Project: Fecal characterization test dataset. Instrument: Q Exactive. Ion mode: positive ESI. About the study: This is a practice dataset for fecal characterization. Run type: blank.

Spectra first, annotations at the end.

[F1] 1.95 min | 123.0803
[56.9652,0.12] [67.0546,0.07] [C5H7+] [79.0180,0.33] [C5H3O+] [81.0699,0.05] [C6H9+] [88.0232,0.23] [95.0489,0.19] [C6H7O+] [95.0855,0.14] [C7H11+] [96.0442,0.12] [100.0243,0.25] [123.0805,1.00] [C8H11O+ (precursor)]
[F2] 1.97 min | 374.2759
[86.0964,0.56] [C5H12N+] [99.0917,1.00] [C5H11N2+] [100.0758,0.09] [C5H10NO+] [141.1129,0.13] [C6H13N4+] [142.0968,0.08] [C6H12N3O+] [170.1535,0.25] [C10H20NO+] [198.1498,0.09] [296.2339,0.09] [C16H30N3O2+] [338.2551,0.82] [C17H32N5O2+] [356.2649,0.71] [C17H34N5O3+]
[F3] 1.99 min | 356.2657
[86.0966,0.63] [C5H12N+] [90.9767,0.10] [99.0917,1.00] [C5H11N2+] [100.0756,0.08] [C5H10NO+] [141.1134,0.14] [C6H13N4+] [170.1543,0.13] [C10H20NO+] [242.7661,0.07] [271.8249,0.07] [338.2540,0.44] [C17H32N5O2+] [356.2646,0.15] [C17H34N5O3+ (precursor)]
[F4] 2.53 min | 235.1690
[57.0703,0.21] [C4H9+] [77.8989,0.01] [170.9434,0.01] [179.1065,0.31] [C11H15O2+] [195.0157,0.01] [235.1691,1.00] [C15H23O2+ (precursor)]
[F5] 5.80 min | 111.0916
[59.0609,0.01] [69.0451,0.04] [C3H5N2+] [70.0290,0.01] [70.0402,0.01] [70.0654,0.19] [C4H8N+] [83.0605,0.04] [C4H7N2+] [87.0040,0.01] [93.0447,0.01] [94.0652,0.01] [111.0917,1.00] [C6H11N2+ (precursor)]
[F6] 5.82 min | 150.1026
[68.0500,0.02] [C4H6N+] [83.0606,0.03] [C4H7N2+] [109.0761,0.23] [C6H9N2+] [110.0600,0.05] [110.0839,0.25] [122.0965,0.09] [123.0918,0.04] [C7H11N2+] [133.0760,0.11] [C8H9N2+] [134.0710,0.03] [C7H8N3+] [150.1025,1.00] [C8H12N3+ (precursor)]
[F7] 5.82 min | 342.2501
[72.0811,0.33] [C4H10N+] [86.0965,0.17] [C5H12N+] [99.0918,1.00] [C5H11N2+] [100.0756,0.13] [C5H10NO+] [141.1136,0.23] [C6H13N4+] [142.0971,0.11] [C6H12N3O+] [156.1384,0.27] [C9H18NO+] [282.2171,0.11] [C15H28N3O2+] [324.2395,0.67] [C16H30N5O2+] [342.2502,0.34] [C16H32N5O3+ (precursor)]
[F8] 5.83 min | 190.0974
[107.0604,0.31] [C6H7N2+] [108.0557,0.13] [C5H6N3+] [133.0762,0.05] [C8H9N2+] [148.0870,0.36] [C8H10N3+] [149.0705,0.10] [C8H9N2O+] [149.0824,0.18] [162.1029,0.05] [C9H12N3+] [172.0868,0.21] [C10H10N3+] [173.0813,0.14] [190.0972,1.00] [C10H12N3O+ (precursor)]
[F9] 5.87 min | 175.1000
[106.0652,0.02] [C7H8N+] [114.0910,0.02] [114.8786,0.01] [132.0813,0.03] [133.0760,0.03] [C8H9N2+] [134.0715,0.07] [C7H8N3+] [135.0444,0.03] [148.0868,0.02] [C8H10N3+] [158.0716,0.09] [C9H8N3+] [175.0983,1.00] [C9H11N4+ (precursor)]
[F10] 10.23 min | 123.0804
[56.9653,0.24] [67.0546,0.02] [70.0129,0.09] [79.0181,0.64] [C5H3O+] [81.0701,0.10] [C6H9+] [88.0232,0.36] [95.0492,0.05] [C6H7O+] [95.0854,0.04] [C7H11+] [100.0242,0.04] [123.0805,1.00] [C8H11O+ (precursor)]
[F11] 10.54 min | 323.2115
[80.9480,0.04] [91.0542,1.00] [C7H7+] [105.0674,0.03] [181.1006,0.08] [C14H13+] [189.8325,0.05] [198.1282,0.34] [C14H16N+] [276.8513,0.05] [314.9034,0.04] [315.2994,0.04] [323.2121,0.23] [C21H27N2O+ (precursor)]
[F12] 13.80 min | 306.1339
[55.0546,0.12] [C4H7+] [69.0702,0.09] [C5H9+] [83.0856,0.23] [C6H11+] [87.9770,0.08] [90.9765,0.08] [97.1013,0.18] [C7H13+] [167.9936,1.00] [C7H6NS2+] [168.9969,0.03] [204.8931,0.02] [306.1333,0.25] [C17H24NS2+ (precursor)]

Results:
F1 (123.0803): Likely formula C8H10O ([M+H]+, ion C8H11O+).
F2 (374.2759): The ion is C17H36N5O4+. This ion alone may not settle the call.
F3 (356.2657): Likely formula C17H33N5O3 ([M+H]+, ion C17H34N5O3+). Likely class: Carboxylic acids and derivatives.
Possible structures for C17H33N5O3 [M+H]+ (probability): CC(C)CC(=O)NC(CC(C)C)C(=O)NC(C=O)CCCN=C(N)N 35%; none of these 65%
F4 (235.1690): Likely formula C15H22O2 ([M+H]+, ion C15H23O2+).
Possible structures for C15H22O2 [M+H]+ (probability): 3,5-Ditert-butyl-4-hydroxybenzaldehyde, CC(C)(C)c1cc(C=O)cc(C(C)(C)C)c1O 43%; 3,5-Di-tert-butylsalicylaldehyde, CC(C)(C)c1cc(C=O)c(O)c(C(C)(C)C)c1 6%; none of these 51%
F5 (111.0916): The ion is C6H11N2+.
F6 (150.1026): The ion is C8H12N3+.
F7 (342.2501): Likely formula C16H31N5O3 ([M+H]+, ion C16H32N5O3+). Likely class: Carboxylic acids and derivatives.
Possible structures for C16H31N5O3 [M+H]+ (probability): CCCC(=O)NC(CC(C)C)C(=O)NC(C=O)CCCN=C(N)N 12%; CC(C)CC(=O)NC(C(=O)NC(C=O)CCCNC(=N)N)C(C)C (in silico) 4%; none of these 84%
F8 (190.0974): Likely formula C10H11N3O ([M+H]+, ion C10H12N3O+).
Possible structures for C10H11N3O [M+H]+ (probability): Cc1cc(C)n2c(=O)cc(C)nc2n1 (in silico) 10%; none of these 90%
F9 (175.1000): The ion is C9H11N4+.
F10 (123.0804): Likely formula C8H10O ([M+H]+, ion C8H11O+).
F11 (323.2115): Likely formula C21H26N2O ([M+H]+, ion C21H27N2O+). Likely class: Benzene and substituted derivatives.
Possible structures for C21H26N2O [M+H]+ (probability): 3-Cyclohexyl-1,1-dibenzylurea, O=C(NC1CCCCC1)N(Cc1ccccc1)Cc1ccccc1 23%; none of these 77%
F12 (306.1339): Ion formula probably C17H24NS2+.
